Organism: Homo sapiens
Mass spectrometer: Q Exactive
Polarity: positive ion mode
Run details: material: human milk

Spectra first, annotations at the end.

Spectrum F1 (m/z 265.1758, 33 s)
220.1182=10000[C9H18NO5+] 90.0551=5142[C3H8NO2+] 202.1075=2605[C9H16NO4+] 184.0970=1556[C9H14NO3+] 221.1217=1084 116.0343=702[C4H6NO3+] 72.0447=392 124.0758=324 103.0754=280 95.0492=241 166.0865=232 98.0238=228 203.1108=203 69.0703=186 91.0584=185 122.0714=184 255.0400=183 142.0864=167 174.1126=156 185.1000=148 86.0965=144 222.1234=143
Spectrum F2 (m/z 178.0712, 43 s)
85.0286=10000[C4H5O2+] 117.0547=4180[C5H9O3+] 145.0497=3875 127.0391=3157 69.0339=2910[C4H5O+] 97.0286=2617[C5H5O2+] 99.0442=2515[C5H7O2+] 111.0442=2312 61.0288=1410[C2H5O2+] 73.0287=1300[C3H5O2+] 96.0445=1292[C5H6NO+] 144.0656=1284 163.0602=1218 88.0217=1179 115.0392=1162[C5H7O3+] 161.0710=1074 91.0390=1069[C3H7O3+] 119.0494=902 57.0340=855[C3H5O+] 149.0236=750 150.0913=719 81.0336=707[C5H5O+]
Spectrum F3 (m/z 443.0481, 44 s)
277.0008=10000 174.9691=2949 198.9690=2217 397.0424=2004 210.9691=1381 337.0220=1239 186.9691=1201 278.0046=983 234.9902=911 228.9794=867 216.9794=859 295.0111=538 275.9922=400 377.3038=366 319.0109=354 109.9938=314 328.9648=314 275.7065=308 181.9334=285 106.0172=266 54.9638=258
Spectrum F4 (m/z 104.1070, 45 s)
104.1071=10000[C5H14NO+ precursor] 60.0813=1442[C3H10N+] 58.0657=778[C3H8N+] 75.1001=144 97.0077=100 60.0449=91[C2H6NO+] 85.0286=79 57.0341=69[C3H5O+] 86.0602=67 61.0401=60
Spectrum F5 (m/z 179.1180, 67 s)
137.1075=10000[C8H13N2+] 161.1076=8286[C10H13N2+] 179.1181=1743[C10H15N2O+ precursor] 162.1108=1053 138.1108=991 85.0286=813 120.0810=724[C8H10N+] 117.0547=553 145.0497=303 69.0340=280 99.0441=274 127.0391=271 111.9685=245 97.0286=223 145.0860=223 71.0495=199 96.0445=121 91.0391=117 111.0442=116 163.0602=112 152.0707=106 136.0995=100
Spectrum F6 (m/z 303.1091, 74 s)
303.1089=10000[C14H15N4O4+ precursor] 259.0827=4307[C12H11N4O3+] 111.1169=3435 69.0702=1936[C5H9+] 260.1030=1107[C13H14N3O3+] 57.0704=800[C4H9+] 74.0967=722 232.0716=611[C11H10N3O3+] 199.1691=526 232.1088=520[C12H14N3O2+] 285.0977=518[C14H13N4O3+] 90.9767=507 260.0880=451 141.0910=396 170.0712=377[C10H8N3+] 241.0717=377[C12H9N4O2+] 83.0857=359[C6H11+] 125.0598=355[C7H9O2+] 285.2431=348 136.8879=323 55.0547=316[C4H7+] 115.0398=315[C5H7O3+]
Spectrum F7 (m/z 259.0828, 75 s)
259.0829=10000[C12H11N4O3+ precursor] 85.0286=1945[C4H5O2+] 232.0719=1422[C11H10N3O3+] 188.0820=1113[C10H10N3O+] 170.0714=521[C10H8N3+] 216.0770=316[C11H10N3O2+] 60.0812=210 214.0612=193[C11H8N3O2+] 201.1121=175 233.0759=143 104.1072=93 189.0853=87 241.0717=80[C12H9N4O2+] 171.0747=79 206.0927=69 231.0878=67 234.0877=59 99.0806=58
Spectrum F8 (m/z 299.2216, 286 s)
95.0856=10000[C7H11+] 109.1014=6401[C8H13+] 83.0857=3081[C6H11+] 81.0701=2649[C6H9+] 183.1744=1779[C12H23O+] 165.1637=1742[C12H21+] 67.0547=1456[C5H7+] 123.1169=1405[C9H15+] 117.0548=992[C5H9O3+] 97.1013=990[C7H13+] 55.0548=896[C4H7+] 283.1751=878 103.0390=854[C4H7O3+] 57.0704=836[C4H9+] 69.0703=764[C5H9+] 211.0836=726 133.0857=674 243.2168=640 261.7630=593 155.0354=581 157.0609=580 107.0859=546[C8H11+]
Spectrum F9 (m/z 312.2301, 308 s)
98.9843=10000[C2H4KO2+] 155.0470=1481[C6H12KO2+] 211.1096=1383[C10H20KO2+] 267.1720=807[C14H28KO2+] 279.2329=641 109.1014=584[C8H13+] 295.2274=509 187.8222=411 121.1013=376 193.1458=355 154.8858=349 198.9919=327 74.0649=322 87.9090=317 176.8488=314 68.9085=301
Spectrum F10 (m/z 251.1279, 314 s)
133.0649=10000[C9H9O+] 194.1255=1696 215.0815=1027 193.1224=885[C12H17O2+] 233.0919=822 134.0681=807 57.0704=608[C4H9+] 173.0710=553 101.0599=550[C5H9O2+] 187.0869=515 203.0814=432 206.0815=427 123.0807=364 95.0855=359 224.0919=341 136.9980=328 93.0700=325 81.0699=323 138.0632=313 59.0497=293 58.0737=279
Spectrum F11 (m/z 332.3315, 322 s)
332.3315=10000[C23H42N+ precursor] 91.0543=5103[C7H7+] 240.2688=2922[C16H34N+] 58.0657=1462[C3H8N+] 92.0576=449 241.2723=272 128.9533=175 119.0854=162 141.9066=142 305.0083=132 280.9209=130 317.6581=129
Spectrum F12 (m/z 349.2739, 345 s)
349.2741=10000[C22H37O3+ precursor] 179.1432=5283[C12H19O+] 123.0805=4050[C8H11O+] 293.2119=1678[C18H29O3+] 151.0969=1417 71.0859=1196[C5H11+] 57.0704=1118[C4H9+] 95.0856=821[C7H11+] 103.0391=758[C4H7O3+] 89.0598=730 180.1465=710 331.2623=653 107.0853=578[C8H11+] 149.1328=573[C11H17+] 109.1011=531[C8H13+] 151.1120=530[C10H15O+] 133.1013=497[C10H13+] 81.0701=485[C6H9+] 83.0857=478[C6H11+] 105.0701=477[C8H9+] 97.1014=475[C7H13+] 69.0702=464[C5H9+]
Spectrum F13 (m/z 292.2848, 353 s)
107.0703=10000[C4H11O3+] 89.0598=8989 57.0704=3455[C4H9+] 71.0859=2925[C5H11+] 85.1013=2152[C6H13+] 275.2581=1296[C16H35O3+] 257.2265=950 100.0759=582 81.0700=552[C6H9+] 275.2366=505 109.1012=496[C8H13+] 108.0738=460 95.0856=450[C7H11+] 147.1169=426 149.0233=361 55.0549=331 101.0596=329 201.1638=317 113.0597=314 250.8679=301 221.1173=298 179.1082=285
Spectrum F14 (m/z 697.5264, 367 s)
86.0966=10000[C5H12N+] 146.9820=8022[C2H5NaO4P+] 514.4600=4248[C32H61NNaO2+] 515.4633=1538 343.2222=1268 638.4517=1172[C34H66NNaO6P+] 535.3806=858 133.9829=709 70.0649=627[C4H8N+] 157.8498=617 51.9642=580
Spectrum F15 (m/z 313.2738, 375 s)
313.2740=10000[C19H37O3+ precursor] 57.0704=6387[C4H9+] 71.0859=4954[C5H11+] 85.1013=3225[C6H13+] 95.0856=3137[C7H11+] 57.0340=2313[C3H5O+] 81.0701=2065[C6H9+] 109.1012=1919[C8H13+] 83.0857=1901[C6H11+] 67.0547=1237[C5H7+] 69.0703=1140[C5H9+] 257.2477=1110[C16H33O2+] 97.1013=837[C7H13+] 55.0548=736[C4H7+] 123.1168=639[C9H15+] 103.0756=527[C5H11O2+] 89.0599=515 239.2373=443[C16H31O+] 58.0737=407 137.1326=342[C10H17+] 72.0892=316 86.1046=296
Spectrum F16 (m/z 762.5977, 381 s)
184.0735=10000[C5H15NO4P+] 86.0966=1843[C5H12N+] 185.0769=1230 124.9999=927[C2H6O4P+] 60.0812=345 186.0779=321 95.0856=289 81.0701=166 87.0999=148 104.1070=135 67.0546=132 57.0704=126
Spectrum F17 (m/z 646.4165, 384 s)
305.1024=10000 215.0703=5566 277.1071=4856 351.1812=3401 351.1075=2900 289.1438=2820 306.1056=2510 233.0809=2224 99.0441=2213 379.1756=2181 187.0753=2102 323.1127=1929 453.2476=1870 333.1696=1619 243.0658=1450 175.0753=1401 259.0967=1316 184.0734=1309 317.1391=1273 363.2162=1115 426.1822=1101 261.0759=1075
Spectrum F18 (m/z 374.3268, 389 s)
265.2529=10000[C18H33O+] 339.2901=7544[C21H39O3+] 135.1170=6147[C10H15+] 247.2421=5698[C18H31+] 95.0856=5625[C7H11+] 81.0702=5557[C6H9+] 335.1672=5322 121.1013=4900[C9H13+] 83.0858=4170[C6H11+] 97.1013=4060[C7H13+] 109.1014=3845[C8H13+] 69.0703=3179[C5H9+] 67.0547=3101[C5H7+] 57.0704=2898[C4H9+] 149.1327=2632[C11H17+] 248.2459=2155 93.0700=1859[C7H9+] 107.0856=1859[C8H11+] 340.2935=1840 55.0548=1635[C4H7+] 151.1483=1534[C11H19+] 163.1481=1501[C12H19+]
Spectrum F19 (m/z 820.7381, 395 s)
95.0856=10000[C7H11+] 81.0702=7212[C6H9+] 57.0704=6914[C4H9+] 67.0547=5449[C5H7+] 71.0859=5024[C5H11+] 109.1013=4961[C8H13+] 69.0703=3953[C5H9+] 83.0857=3633[C6H11+] 184.0736=3323[C9H12O4+•] 523.4720=3145[C33H63O4+] 85.1014=2499[C6H13+] 97.1012=2448[C7H13+] 55.0548=2421[C4H7+] 521.4553=2413 121.1013=2332[C9H13+] 93.0700=1815[C7H9+] 135.1170=1536[C10H15+] 123.1170=1300[C9H15+] 86.0967=1204[C5H12N+] 183.1745=1141[C12H23O+] 522.4584=1119 79.0545=1115[C6H7+]
Spectrum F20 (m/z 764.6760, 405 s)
95.0857=10000[C7H11+] 184.0735=9141[C9H12O4+•] 81.0701=8105[C6H9+] 57.0704=6162[C4H9+] 467.4100=6118[C29H55O4+] 71.0859=5957[C5H11+] 109.1013=4976[C8H13+] 67.0546=4194[C5H7+] 85.1014=3750[C6H13+] 69.0703=3210[C5H9+] 83.0857=3120[C6H11+] 185.0770=1965 123.1169=1954[C9H15+] 97.1014=1841[C7H13+] 121.1014=1819[C9H13+] 93.0700=1509[C7H9+] 55.0548=1406[C4H7+] 86.0966=1218[C5H12N+] 135.1169=1213[C10H15+] 183.1746=1207[C12H23O+] 465.3951=1198[C29H53O4+] 468.4139=1163
Spectrum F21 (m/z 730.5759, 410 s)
184.0734=10000[C5H15NO4P+] 323.1492=4033 339.2897=2363[C21H39O3+] 163.1119=1575[C11H15O+] 379.2121=1506 107.0492=1390[C7H7O+] 219.1745=1265[C15H23O+] 83.0494=1108[C5H7O+] 86.0965=1049[C5H12N+] 81.0702=873[C6H9+] 95.0857=794[C7H11+] 149.0597=710[C9H9O2+] 83.0857=695[C6H11+] 324.1529=686 367.3214=651[C23H43O3+] 380.2157=597 135.1169=546[C10H15+] 340.2928=524 67.0546=478[C5H7+] 55.0548=457[C4H7+] 69.0702=456[C5H9+] 93.0700=447[C7H9+]
Spectrum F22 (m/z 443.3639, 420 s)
179.1180=10000[C10H15N2O+] 137.1075=7241[C8H13N2+] 161.1075=5229[C10H13N2+] 383.3430=1190[C26H43N2+] 180.1214=1066 91.8901=800 401.3537=791[C26H45N2O+] 121.1011=502[C9H13+] 81.0700=458[C6H9+] 95.0857=450[C7H11+] 402.6534=442 402.3558=433 342.8149=414 204.0976=368 205.0572=365 138.1112=364 69.0703=355 372.8757=355 181.1018=353 109.1013=341 125.9155=332 54.0565=252
Spectrum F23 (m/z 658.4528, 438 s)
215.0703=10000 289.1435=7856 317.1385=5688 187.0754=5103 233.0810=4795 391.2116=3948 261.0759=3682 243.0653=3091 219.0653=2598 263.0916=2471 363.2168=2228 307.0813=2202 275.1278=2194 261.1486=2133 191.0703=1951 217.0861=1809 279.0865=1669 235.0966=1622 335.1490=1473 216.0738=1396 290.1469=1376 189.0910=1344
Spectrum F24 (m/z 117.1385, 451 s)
100.1121=10000[C6H14N+] 72.0811=4326[C4H10N+] 58.0656=1299[C3H8N+] 55.0548=1196[C4H7+] 59.0608=919[C2H7N2+] 101.1156=789 59.0735=717 98.0965=652 75.0556=583 117.1385=445[C6H17N2+ precursor] 56.0500=290 67.9235=252 85.9568=235 61.9401=222 73.0846=214 73.0400=212
Spectrum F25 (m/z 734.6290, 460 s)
95.0857=10000[C7H11+] 81.0701=6426[C6H9+] 57.0704=5762[C4H9+] 109.1013=5122[C8H13+] 71.0859=4668[C5H11+] 439.3792=4490[C27H51O4+] 67.0546=3660[C5H7+] 85.1014=3164[C6H13+] 83.0858=2786[C6H11+] 93.0700=2568[C7H9+] 121.1013=2312[C9H13+] 107.0857=2230[C8H11+] 183.1743=2137[C12H23O+] 69.0703=2074[C5H9+] 123.1169=1896[C9H15+] 261.2215=1895[C18H29O+] 79.0544=1448[C6H7+] 135.1170=1428[C10H15+] 257.2109=1337[C15H29O3+] 517.4222=1108 161.1323=1053[C12H17+] 119.0857=999[C9H11+]

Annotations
F1 (265.1758): Composition C11H25N2O5+; not identified further.
F2 (178.0712): Composition C6H12NO5+; not identified further.
Ranked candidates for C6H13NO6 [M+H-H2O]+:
  2-aminooxy-6-(hydroxymethyl)oxane-3,4,5-triol, NOC1OC(CO)C(O)C(O)C1O: 0.27
  4-aminooxy-6-(hydroxymethyl)oxane-2,3,5-triol, NOC1C(O)C(O)OC(CO)C1O: 0.05
  6-(aminooxymethyl)oxane-2,3,4,5-tetrol, NOCC1OC(O)C(O)C(O)C1O: 0.04
  other: 0.64
F3 (443.0481): No annotation.
F4 (104.1070): Composition C5H14NO+; not identified further. Possibly formed in the source.
F5 (179.1180): Composition C10H15N2O+; not identified further.
F6 (303.1091): Likely formula C14H14N4O4 ([M+H]+, ion C14H15N4O4+).
F7 (259.0828): Level 4: C12H11N4O3+. Co-elutes with F6, which gives this ion as a fragment: possibly formed in the source.
F8 (299.2216): Composition C17H31O4+; not identified further.
F9 (312.2301): Composition C16H35KNO2+; not identified further. Another ion of the same compound would help confirm this.
F10 (251.1279): Likely formula C14H18O4 ([M+H]+, ion C14H19O4+).
F11 (332.3315): Composition C23H42N+; not identified further. Class: Benzene and substituted derivatives.
F12 (349.2739): Composition C22H37O3+; not identified further.
F13 (292.2848): Composition C16H38NO3+; not identified further. Class: Organooxygen compounds.
F14 (697.5264): [M+Na]+ of SM 32:1;O2, C37H75N2O6P.
F15 (313.2738): Composition C19H37O3+; not identified further. Class: Glycerolipids.
F16 (762.5977): [M+H]+ of PC 34:0, C42H84NO8P.
F17 (646.4165): Not annotated.
F18 (374.3268): Composition C21H44NO4+; not identified further.
F19 (820.7381): Formula only (level 4): ion C51H98NO6+; adduct uncertain.
F20 (764.6760): The ion is best explained as C47H90NO6+.
F21 (730.5759): Tentative composition C41H81NO7P+.
F22 (443.3639): Likely formula C28H46N2O2 ([M+H]+, ion C28H47N2O2+).
F23 (658.4528): No annotation.
F24 (117.1385): Likely formula C6H16N2 ([M+H]+, ion C6H17N2+). Class: Organonitrogen compounds.
F25 (734.6290): Likely formula C45H80O6 ([M+NH4]+, ion C45H84NO6+).
